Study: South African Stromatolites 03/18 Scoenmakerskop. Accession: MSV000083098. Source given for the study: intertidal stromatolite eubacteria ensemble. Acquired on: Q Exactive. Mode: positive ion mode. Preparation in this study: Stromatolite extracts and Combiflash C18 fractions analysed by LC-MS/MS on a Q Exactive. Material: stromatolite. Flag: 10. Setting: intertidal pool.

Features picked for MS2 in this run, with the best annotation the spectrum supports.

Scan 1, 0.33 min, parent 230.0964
dominant (above 25% of base peak) at m/z 127.033 [C5H7N2S+]; 186.106 [C8H16N3S+ (CO2 lost)]; 230.096 [precursor].
intermediate (5-25%) at m/z 100.076.
minor (below 5%) at m/z 84.960; 86.006 [C3H4NS+]; 100.022 [C4H6NS+]; 143.028 [C5H7N2OS+ (C4H9NO lost)]; 185.068; 224.933.
What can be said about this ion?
C9H15N3O2S, seen as [M+H]+. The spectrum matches Ergothioneine, C[N+](C)(C)C(Cc1c[nH]c(=S)[nH]1)C(=O)[O-] (MSI level 2).

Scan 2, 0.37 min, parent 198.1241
dominant (above 25% of base peak) at m/z 95.061 [C5H7N2+]; 154.134 [C8H16N3+ (CO2 lost)].
intermediate (5-25%) at m/z 110.071 [C5H8N3+ (C4H8O2 lost)]; 115.958; 133.968; 151.979; 152.081 [C7H10N3O+ (C2H6O lost)]; 156.077 [C6H10N3O2+ (C3H6 lost)]; 198.124 [precursor].
minor (below 5%) at m/z 193.003.
Identity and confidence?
Ion formula C9H16N3O2+; adduct and structure open. (p = 0.98).
Candidates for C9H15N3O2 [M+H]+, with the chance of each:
Hercynine, C[N+](C)(C)C(Cc1cnc[nH]1)C(=O)[O-] 36%
CC(CC(=O)O)NCCc1c[nH]cn1 3%
something else 61%

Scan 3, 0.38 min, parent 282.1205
dominant (above 25% of base peak) at m/z 178.073 [C7H8N5O+]; 250.094 [C10H12N5O3+ (CH4O lost)]; 282.120 [precursor].
minor (below 5%) at m/z 136.062; 150.078; 179.057 [C7H7N4O2+]; 179.081; 191.081; 222.099; 240.910.
Which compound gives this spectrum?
Best ion formula, uncertain: C11H16N5O4+. (p = 0.58).
Candidates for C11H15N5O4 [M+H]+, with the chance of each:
2-[(6-aminopurin-9-yl)methyl]-5-methoxyoxolane-3,4-diol, COC1OC(Cn2cnc3c(N)ncnc32)C(O)C1O 28%
COC1C(c2[nH]nc3c(N)ncnc23)OC(CO)C1O 5%
COC1C(CO)OC(c2[nH]nc3c(N)ncnc23)C1O 4%
something else 63%

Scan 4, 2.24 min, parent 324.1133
dominant (above 25% of base peak) at m/z 98.071; 306.102 [C21H12N3+ (H2O lost)]; 324.113 [precursor].
minor (below 5%) at m/z 91.906; 209.040; 227.048; 232.928; 277.938; 282.904; 307.285.
What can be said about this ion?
Ion C21H14N3O+; neutral C21H13N3O, RDBE 17; structure open.

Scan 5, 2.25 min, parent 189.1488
dominant (above 25% of base peak) at m/z 85.065 [C5H9O+]; 135.117 [C10H15+ (3 H2O lost)]; 171.138 [C10H19O2+ (H2O lost)].
intermediate (5-25%) at m/z 79.054 [C6H7+]; 81.070 [C6H9+]; 93.070 [C7H9+ (C3H12O3 lost)]; 97.065 [C6H9O+ (C4H12O2 lost)]; 107.086 [C8H11+ (C2H10O3 lost)]; 109.101 [C8H13+ (C2H8O3 lost)]; 153.128 [C10H17O+ (2 H2O lost)].
What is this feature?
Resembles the [M+H]+ spectrum of gamma-Decalactone (CCCCCCC1CCC(=O)O1, m/z 171.1380); the precursor differs by +H2O. That gives C10H21O3+. The formula is firmer than the structure.

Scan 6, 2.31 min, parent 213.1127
dominant (above 25% of base peak) at m/z 107.086 [C8H11+]; 177.091 [C11H13O2+ (2 H2O lost)]; 213.113 [precursor].
intermediate (5-25%) at m/z 84.960; 121.101 [C9H13+ (C2H4O4 lost)]; 138.104; 149.097 [C10H13O+ (CH2O2 + H2O lost)]; 153.091 [C9H13O2+ (C2H4O2 lost)]; 165.091 [C10H13O2+ (CH4O2 lost)]; 195.104.
What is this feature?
Ion C11H17O4+, likely [M+H]+ of C11H16O4; structure open. (p = 0.89)

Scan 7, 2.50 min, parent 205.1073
dominant (above 25% of base peak) at m/z 87.044 [C4H7O2+]; 101.060 [C5H9O2+].
intermediate (5-25%) at m/z 83.049 [C5H7O+]; 105.055 [C4H9O3+].
minor (below 5%) at m/z 119.070.
What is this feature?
Ion C9H17O5+, likely [M+H]+ of C9H16O5; structure open. (p = 0.98).
Candidates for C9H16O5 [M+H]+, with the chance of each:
3-(3-hydroxybutanoyloxy)pentanoic acid, CCC(CC(=O)O)OC(=O)CC(C)O 10%
something else 90%

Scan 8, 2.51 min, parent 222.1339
dominant (above 25% of base peak) at m/z 87.044 [C4H7O2+]; 101.060 [C5H9O2+]; 105.055 [C4H9O3+].
intermediate (5-25%) at m/z 83.049 [C5H7O+]; 119.070 [C5H11O3+]; 169.086 [C9H13O3+ (2 H2O + NH3 lost)].
minor (below 5%) at m/z 119.049; 163.076; 187.096 [C9H15O4+ (H2O + NH3 lost)]; 205.108 [C9H17O5+ (NH3 lost)].
Best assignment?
Ion formula C9H20NO5+; adduct and structure open. (p = 1.00)

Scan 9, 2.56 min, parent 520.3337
dominant (above 25% of base peak) at m/z 89.060 [C4H9O2+ (piece *CCOCCO)]; 133.086 [C6H13O3+ (piece *CCOCCOCCO)].
intermediate (5-25%) at m/z 87.044 [C4H7O2+]; 177.112 [C8H17O4+ (piece *CCOCCOCCOCCO)]; 503.306 [C22H47O12+ (NH3 lost)].
minor (below 5%) at m/z 131.070 [C6H11O3+]; 221.140; 283.174; 319.933; 474.456.
Which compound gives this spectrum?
[M+NH4]+, C22H46O12, O(CCOCCOCCOCCOCCO)CCOCCOCCOCCOCCOCCO, undecaethylene glycol [level 2]

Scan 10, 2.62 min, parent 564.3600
dominant (above 25% of base peak) at m/z 89.060 [C4H9O2+ (piece *CCOCCO)]; 133.086 [C6H13O3+ (piece *CCOCCOCCO)].
intermediate (5-25%) at m/z 87.044 [C4H7O2+]; 177.113 [C8H17O4+ (piece *CCOCCOCCOCCO)]; 221.139 [C10H21O5+ (piece *CCOCCOCCOCCOCCO)]; 547.332 [C24H51O13+ (NH3 lost)].
minor (below 5%) at m/z 131.071; 175.097 [C8H15O4+]; 285.015; 432.997.
Identity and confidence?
[M+NH4]+ of dodecaethylene glycol (C24H50O13); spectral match. OCCOCCOCCOCCOCCOCCOCCOCCOCCOCCOCCOCCO. Class: Organooxygen compounds.

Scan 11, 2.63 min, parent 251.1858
dominant (above 25% of base peak) at m/z 117.091 [C6H13O2+].
intermediate (5-25%) at m/z 99.080 [C6H11O+]; 175.133 [C9H19O3+ (C3H8O2 lost)]; 193.084; 251.185 [precursor].
minor (below 5%) at m/z 101.135; 104.032; 159.995; 193.144 [C9H21O4+ (C3H6O lost)]; 195.955.
What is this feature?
Ion C12H27O5+, likely [M+H]+ of C12H26O5; structure open. Likely class: Organooxygen compounds. (p = 0.96).
Candidates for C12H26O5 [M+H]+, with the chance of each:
CC(O)COCC(C)OC(C)COCC(C)O 29%
Tetrapropylene glycol, CC(O)COC(C)COC(C)COC(C)CO 18%
CC(O)COC(C)COCC(C)OCC(C)O 17%
1-[2-[2-(2-hydroxypropoxy)propoxy]propoxy]propan-2-ol, CC(O)COCC(C)OCC(C)OCC(C)O 9%
3-[3-[3-(3-hydroxypropoxy)propoxy]propoxy]propan-1-ol, OCCCOCCCOCCCOCCCO 9%
something else 18%

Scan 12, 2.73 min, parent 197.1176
dominant (above 25% of base peak) at m/z 107.086 [C8H11+ (C3H6O3 lost)]; 133.101 [C10H13+ (CH2O2 + H2O lost)]; 135.117 [C10H15+ (CH2O3 lost)]; 161.096 [C11H13O+ (2 H2O lost)]; 179.107 [C11H15O2+ (H2O lost)]; 197.118 [precursor].
intermediate (5-25%) at m/z 93.070 [C7H9+].
minor (below 5%) at m/z 105.070 [C8H9+ (C3H8O3 lost)]; 137.096 [C9H13O+ (C2H4O2 lost)]; 151.112 [C10H15O+ (CH2O2 lost)].
What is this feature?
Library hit: Loliolide; C11H16O3; [M+H]+; CC1(C)CC(O)CC2(C)OC(=O)C=C12. Class: Benzofurans.

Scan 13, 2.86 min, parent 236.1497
dominant (above 25% of base peak) at m/z 101.060 [C5H9O2+].
intermediate (5-25%) at m/z 83.049 [C5H7O+]; 119.070 [C5H11O3+].
minor (below 5%) at m/z 183.101; 201.112; 219.123.
Identity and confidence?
Ion formula C10H22NO5+; adduct and structure open. (p = 1.00)

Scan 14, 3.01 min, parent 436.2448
dominant (above 25% of base peak) at m/z 86.097 [C5H12N+]; 245.150 [C11H21N2O4+].
intermediate (5-25%) at m/z 132.066 [C5H10NO3+]; 174.091 [C11H12NO+]; 182.118 [C10H16NO2+]; 192.102 [C11H14NO2+]; 199.144 [C10H19N2O2+]; 217.155 [C10H21N2O3+]; 418.234 [C22H32N3O5+ (H2O lost)]; 436.244 [precursor].
Best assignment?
Ion C22H34N3O6+, likely [M+H]+ of C22H33N3O6; structure open. (p = 0.96)

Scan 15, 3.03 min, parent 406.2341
dominant (above 25% of base peak) at m/z 215.139 [C10H19N2O3+]; 388.223 [C21H30N3O4+ (H2O lost)].
intermediate (5-25%) at m/z 98.060 [C5H8NO+]; 116.071 [C5H10NO2+]; 169.134 [C9H17N2O+]; 174.091 [C11H12NO+]; 197.128 [C10H17N2O2+]; 272.128 [C16H18NO3+]; 289.156 [C16H21N2O3+]; 406.234 [precursor].
Best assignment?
Ion formula C21H32N3O5+; adduct and structure open. (p = 0.99)

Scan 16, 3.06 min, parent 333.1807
dominant (above 25% of base peak) at m/z 287.139 [C16H19N2O3+ (C2H6O lost)]; 319.165 [C17H23N2O4+ (CH2 lost)]; 333.181 [precursor].
intermediate (5-25%) at m/z 150.063; 259.145 [C15H19N2O2+ (C3H6O2 lost)]; 301.155 [C17H21N2O3+ (CH4O lost)].
minor (below 5%) at m/z 128.954; 149.060; 213.138; 241.135.
Annotation?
Ion C18H25N2O4+, likely [M+H]+ of C18H24N2O4; structure open. (p = 0.90)

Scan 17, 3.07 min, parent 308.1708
dominant (above 25% of base peak) at m/z 83.049 [C5H7O+]; 87.044 [C4H7O2+]; 101.060 [C5H9O2+]; 105.055 [C4H9O3+].
intermediate (5-25%) at m/z 155.070 [C8H11O3+]; 169.086 [C9H13O3+]; 173.081 [C8H13O4+]; 187.097 [C9H15O4+]; 191.091 [C8H15O5+]; 205.107 [C9H17O5+].
Best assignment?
Ion C13H26NO7+, likely [M+NH4]+ of C13H22O7; structure open. (p = 1.00).
Candidates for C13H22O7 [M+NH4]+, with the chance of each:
COC(=O)CC(C)OC(=O)CC(C)OC(=O)CC(C)O 6%
3-[3-(4-hydroxybutanoyloxy)pentanoyloxy]butanoic acid, CCC(CC(=O)OC(C)CC(=O)O)OC(=O)CCCO 4%
something else 90%

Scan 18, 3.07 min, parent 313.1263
dominant (above 25% of base peak) at m/z 313.126 [precursor].
intermediate (5-25%) at m/z 195.063 [C8H12NaO4+]; 209.079 [C9H14NaO4+]; 213.074 [C8H14NaO5+]; 227.089 [C9H16NaO5+ (C4H6O2 lost)].
minor (below 5%) at m/z 127.037 [C4H8NaO3+]; 141.052 [C5H10NaO3+]; 192.911; 248.901; 266.912.
What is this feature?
Ion C13H22NaO7+, likely [M+Na]+ of C13H22O7; structure open. (p = 1.00).
Candidates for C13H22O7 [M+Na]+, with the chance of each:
COC(=O)CC(C)OC(=O)CC(C)OC(=O)CC(C)O 12%
4-[3-(5-hydroxypentanoyloxy)butanoyloxy]butanoic acid, CC(CC(=O)OCCCC(=O)O)OC(=O)CCCCO 4%
3-[3-(4-hydroxybutanoyloxy)pentanoyloxy]butanoic acid, CCC(CC(=O)OC(C)CC(=O)O)OC(=O)CCCO 3%
something else 81%

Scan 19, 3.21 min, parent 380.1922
dominant (above 25% of base peak) at m/z 87.044 [C4H7O2+]; 105.055 [C4H9O3+]; 155.070 [C8H11O3+]; 173.081 [C8H13O4+]; 191.092 [C8H15O5+]; 259.118 [C12H19O6+].
intermediate (5-25%) at m/z 241.107; 277.129 [C12H21O7+].
minor (below 5%) at m/z 345.154; 363.166.
Which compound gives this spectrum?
Ion C16H30NO9+, likely [M+NH4]+ of C16H26O9; structure open. (p = 1.00).
Candidates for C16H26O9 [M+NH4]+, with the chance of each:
CC(O)CC(=O)OC(C)CC(=O)OC(C)CC(=O)OC(C)CC(=O)O 52%
something else 48%

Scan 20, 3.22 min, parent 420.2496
dominant (above 25% of base peak) at m/z 86.097 [C5H12N+]; 229.155 [C11H21N2O3+].
intermediate (5-25%) at m/z 98.060 [C5H8NO+]; 116.071 [C5H10NO2+]; 174.091 [C11H12NO+]; 183.149 [C10H19N2O+]; 192.102 [C11H14NO2+]; 289.155 [C16H21N2O3+]; 402.239 [C22H32N3O4+ (H2O lost)]; 420.249 [precursor].
What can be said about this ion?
Ion C22H34N3O5+, likely [M+H]+ of C22H33N3O5; structure open. (p = 0.85)

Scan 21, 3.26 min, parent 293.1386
dominant (above 25% of base peak) at m/z 149.024 [C8H5O3+]; 175.076 [C11H11O2+]; 203.070 [C12H11O3+ (C4H10O2 lost)].
intermediate (5-25%) at m/z 161.060 [C10H9O2+]; 293.138 [precursor].
minor (below 5%) at m/z 131.086; 185.059; 275.090; 275.128 [C16H19O4+ (H2O lost)]; 275.159.
Which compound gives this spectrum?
Ion formula C16H21O5+; adduct and structure open. (p = 0.98)

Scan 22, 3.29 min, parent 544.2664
dominant (above 25% of base peak) at m/z 86.097 [C5H12N+]; 174.091 [C11H12NO+]; 222.076 [C11H12NO4+]; 307.165 [C16H23N2O4+]; 353.172 [C17H25N2O6+].
intermediate (5-25%) at m/z 192.103 [C11H14NO2+]; 240.087 [C11H14NO5+]; 335.161 [C17H23N2O5+]; 413.171 [C22H25N2O6+]; 526.257 [C28H36N3O7+ (H2O lost)].
Best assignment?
Ion C28H38N3O8+, likely [M+H]+ of C28H37N3O8; structure open. (p = 0.95)

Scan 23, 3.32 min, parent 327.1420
dominant (above 25% of base peak) at m/z 227.089 [C9H16NaO5+]; 327.142 [precursor].
intermediate (5-25%) at m/z 209.079 [C9H14NaO4+]; 223.094 [C10H16NaO4+]; 241.105 [C10H18NaO5+ (C4H6O2 lost)].
minor (below 5%) at m/z 123.042; 127.037 [C4H8NaO3+]; 141.052 [C5H10NaO3+].
What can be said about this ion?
Ion C14H24NaO7+, likely [M+Na]+ of C14H24O7; structure open. (p = 0.99)

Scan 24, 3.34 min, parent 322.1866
dominant (above 25% of base peak) at m/z 83.049 [C5H7O+]; 101.060 [C5H9O2+].
intermediate (5-25%) at m/z 87.044 [C4H7O2+]; 105.055 [C4H9O3+]; 119.070 [C5H11O3+]; 169.086 [C9H13O3+]; 187.097 [C9H15O4+]; 201.112 [C10H17O4+]; 205.107 [C9H17O5+].
minor (below 5%) at m/z 183.102.
Identity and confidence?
Ion C14H28NO7+, likely [M+NH4]+ of C14H24O7; structure open. (p = 0.99)

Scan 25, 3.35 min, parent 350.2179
dominant (above 25% of base peak) at m/z 83.049 [C5H7O+]; 101.060 [C5H9O2+]; 187.097 [C9H15O4+].
intermediate (5-25%) at m/z 87.044 [C4H7O2+]; 105.055 [C4H9O3+]; 119.070 [C5H11O3+]; 149.019; 163.034; 169.086 [C9H13O3+]; 205.107 [C9H17O5+].
What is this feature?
Ion C16H32NO7+, likely [M+NH4]+ of C16H28O7; structure open. (p = 0.93)

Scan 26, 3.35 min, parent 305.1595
dominant (above 25% of base peak) at m/z 83.049 [C5H7O+]; 101.060 [C5H9O2+].
intermediate (5-25%) at m/z 87.044 [C4H7O2+]; 105.055 [C4H9O3+]; 119.070 [C5H11O3+].
minor (below 5%) at m/z 169.086 [C9H13O3+]; 187.097; 205.107.
What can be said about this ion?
Ion C14H25O7+, likely [M+H]+ of C14H24O7; structure open. (p = 0.99)

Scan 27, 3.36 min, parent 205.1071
dominant (above 25% of base peak) at m/z 87.044 [C4H7O2+]; 101.060 [C5H9O2+]; 145.048.
intermediate (5-25%) at m/z 83.049 [C5H7O+]; 98.071; 105.055 [C4H9O3+]; 113.964; 144.045; 159.118; 187.147.
Best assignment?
Ion C9H17O5+, likely [M+H]+ of C9H16O5; structure open. (p = 0.95).
Candidates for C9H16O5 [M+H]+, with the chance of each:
3-(3-hydroxybutanoyloxy)pentanoic acid, CCC(CC(=O)O)OC(=O)CC(C)O 10%
something else 90%

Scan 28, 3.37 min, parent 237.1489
dominant (above 25% of base peak) at m/z 237.149 [precursor].
intermediate (5-25%) at m/z 159.117 [C12H15+ (C2H6O3 lost)]; 163.076 [C10H11O2+ (C4H10O lost)]; 177.127 [C12H17O+ (C2H4O2 lost)]; 181.086 [C10H13O3+ (C4H8 lost)]; 219.138 [C14H19O2+ (H2O lost)].
minor (below 5%) at m/z 109.065 [C7H9O+]; 121.065 [C8H9O+]; 135.081 [C9H11O+]; 137.060 [C8H9O2+].
Which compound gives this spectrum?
Ion C14H21O3+, likely [M+H]+ of C14H20O3; structure open. (p = 0.90)

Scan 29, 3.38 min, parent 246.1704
dominant (above 25% of base peak) at m/z 109.101 [C8H13+]; 123.117 [C9H15+]; 127.112 [C8H15O+]; 173.118 [C9H17O3+ (C3H7NO lost)]; 179.107 [C11H15O2+ (CH9NO2 lost)]; 197.117 [C11H17O3+ (CH7NO lost)]; 211.133 [C12H19O3+ (H2O + NH3 lost)].
intermediate (5-25%) at m/z 137.096 [C9H13O+]; 155.107 [C9H15O2+ (C3H9NO2 lost)]; 161.096 [C11H13O+ (CH11NO3 lost)].
Annotation?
Ion formula C12H24NO4+; adduct and structure open. Likely class: Keto acids and derivatives. (p = 1.00)

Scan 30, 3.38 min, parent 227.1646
dominant (above 25% of base peak) at m/z 109.101 [C8H13+].
intermediate (5-25%) at m/z 90.977; 93.070 [C7H9+]; 107.086 [C8H11+]; 121.101 [C9H13+]; 127.112 [C8H15O+]; 133.101 [C10H13+ (C3H10O3 lost)]; 149.133 [C11H17+ (C2H6O3 lost)]; 173.133 [C13H17+ (3 H2O lost)]; 191.143 [C13H19O+ (2 H2O lost)].
What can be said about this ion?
Ion formula C13H23O3+; adduct and structure open. (p = 1.00)

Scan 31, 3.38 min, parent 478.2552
dominant (above 25% of base peak) at m/z 86.097 [C5H12N+]; 241.155 [C12H21N2O3+]; 287.160 [C13H23N2O5+]; 460.245 [C24H34N3O6+ (H2O lost)].
intermediate (5-25%) at m/z 142.050 [C6H8NO3+]; 174.076 [C7H12NO4+]; 174.092 [C11H12NO+]; 192.102 [C11H14NO2+]; 315.135 [C17H19N2O4+]; 478.253 [precursor].
What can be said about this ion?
Ion C24H36N3O7+, likely [M+H]+ of C24H35N3O7; structure open. (p = 0.93)

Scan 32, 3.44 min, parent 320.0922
dominant (above 25% of base peak) at m/z 260.071 [C17H10NO2+ (C2H4O2 lost)]; 277.074 [C17H11NO3+•]; 292.097 [C18H14NO3+ (CO lost)]; 306.076 [C18H12NO4+ (CH2 lost)]; 320.092 [precursor].
intermediate (5-25%) at m/z 137.060; 232.077; 249.079 [C16H11NO2+•]; 278.082 [C17H12NO3+ (C2H2O lost)]; 288.068.
What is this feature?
Ion formula C19H14NO4+; adduct and structure open. (p = 1.00)

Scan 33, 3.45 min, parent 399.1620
dominant (above 25% of base peak) at m/z 295.115 [C13H20NaO6+]; 399.162 [precursor].
intermediate (5-25%) at m/z 195.063 [C8H12NaO4+]; 209.078 [C9H14NaO4+]; 213.073 [C8H14NaO5+]; 227.090 [C9H16NaO5+]; 299.109 [C12H20NaO7+]; 313.125 [C13H22NaO7+ (C4H6O2 lost)].
minor (below 5%) at m/z 281.098.
What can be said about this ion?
Ion C17H28NaO9+, likely [M+Na]+ of C17H28O9; structure open. Likely class: Carboxylic acids and derivatives. (p = 1.00).
Candidates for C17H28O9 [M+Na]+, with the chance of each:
COC(=O)CC(C)OC(=O)CC(C)OC(=O)CC(C)OC(=O)CC(C)O (in silico) 20%
something else 80%

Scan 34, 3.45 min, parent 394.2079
dominant (above 25% of base peak) at m/z 83.049 [C5H7O+]; 87.044 [C4H7O2+]; 101.060 [C5H9O2+]; 155.070 [C8H11O3+]; 169.086 [C9H13O3+]; 173.081 [C8H13O4+]; 187.097 [C9H15O4+]; 191.091 [C8H15O5+].
intermediate (5-25%) at m/z 105.055 [C4H9O3+]; 273.134 [C13H21O6+].
Best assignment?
Ion C17H32NO9+, likely [M+NH4]+ of C17H28O9; structure open. (p = 1.00).
Candidates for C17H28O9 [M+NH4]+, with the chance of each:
CCC(O)CC(=O)OC(C)CC(=O)OC(C)CC(=O)OC(C)CC(=O)O (in silico) 9%
COC(=O)CC(C)OC(=O)CC(C)OC(=O)CC(C)OC(=O)CC(C)O (in silico) 3%
something else 88%

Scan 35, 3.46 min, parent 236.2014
dominant (above 25% of base peak) at m/z 91.054 [C7H7+]; 218.191 [C15H24N+ (H2O lost)]; 236.201 [precursor].
intermediate (5-25%) at m/z 105.070 [C8H9+]; 117.070 [C9H9+]; 120.081 [C8H10N+]; 131.086.
minor (below 5%) at m/z 97.101 [C7H13+]; 106.065; 145.101.
Annotation?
Ion C15H26NO+, likely [M+H]+ of C15H25NO; structure open. Likely class: Benzene and substituted derivatives. (p = 0.99).
Candidates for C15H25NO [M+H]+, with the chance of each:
2-amino-1-phenylnonan-3-ol, CCCCCCC(O)C(N)Cc1ccccc1 14%
2-amino-7-methyl-1-phenyloctan-3-ol, CC(C)CCCC(O)C(N)Cc1ccccc1 4%
something else 82%

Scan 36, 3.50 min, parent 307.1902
dominant (above 25% of base peak) at m/z 151.075 [C9H11O2+]; 207.138 [C13H19O2+]; 307.190 [precursor].
intermediate (5-25%) at m/z 109.065 [C7H9O+]; 123.081 [C8H11O+]; 189.127 [C13H17O+]; 289.180 [C18H25O3+ (H2O lost)].
minor (below 5%) at m/z 149.097 [C10H13O+]; 213.128 [C15H17O+ (C3H10O3 lost)]; 231.138 [C15H19O2+ (C3H8O2 lost)].
Best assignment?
Ion formula C18H27O4+; adduct and structure open. (p = 0.97)

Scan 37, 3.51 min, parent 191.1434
dominant (above 25% of base peak) at m/z 131.086 [C10H11+ (C3H8O lost)]; 133.101 [C10H13+ (C3H6O lost)]; 135.081 [C9H11O+ (C4H8 lost)]; 173.133 [C13H17+ (H2O lost)]; 191.143 [precursor].
intermediate (5-25%) at m/z 105.070 [C8H9+ (C5H10O lost)]; 107.086 [C8H11+ (C5H8O lost)]; 109.065 [C7H9O+ (C6H10 lost)]; 149.096 [C10H13O+ (C3H6 lost)]; 149.133 [C11H17+ (C2H2O lost)].
Best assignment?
Ion formula C13H19O+; adduct and structure open. (p = 1.00).
Candidates, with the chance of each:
4-(2,6,6-trimethylcyclohex-2-en-1-ylidene)but-3-en-2-one, CC(=O)C=C=C1C(C)=CCCC1(C)C as [M+H]+ 13%
hydroxy-beta-ionone, CC(=O)C=CC1=C(C)CC(O)CC1(C)C as [M+H-H2O]+ 6%
something else 81%

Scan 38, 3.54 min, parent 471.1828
dominant (above 25% of base peak) at m/z 195.063 [C8H12NaO4+]; 281.100 [C12H18NaO6+]; 299.110 [C12H20NaO7+]; 471.183 [precursor].
intermediate (5-25%) at m/z 213.074 [C8H14NaO5+]; 367.137 [C16H24NaO8+]; 385.147 [C16H26NaO9+ (C4H6O2 lost)].
minor (below 5%) at m/z 156.111; 281.070.
What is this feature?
Ion C20H32NaO11+, likely [M+Na]+ of C20H32O11; structure open. Likely class: Carboxylic acids and derivatives. (p = 1.00).
Candidates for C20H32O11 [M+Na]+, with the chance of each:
CC(O)CC(=O)OC(C)CC(=O)OC(C)CC(=O)OC(C)CC(=O)OC(C)CC(=O)O 57%
something else 43%
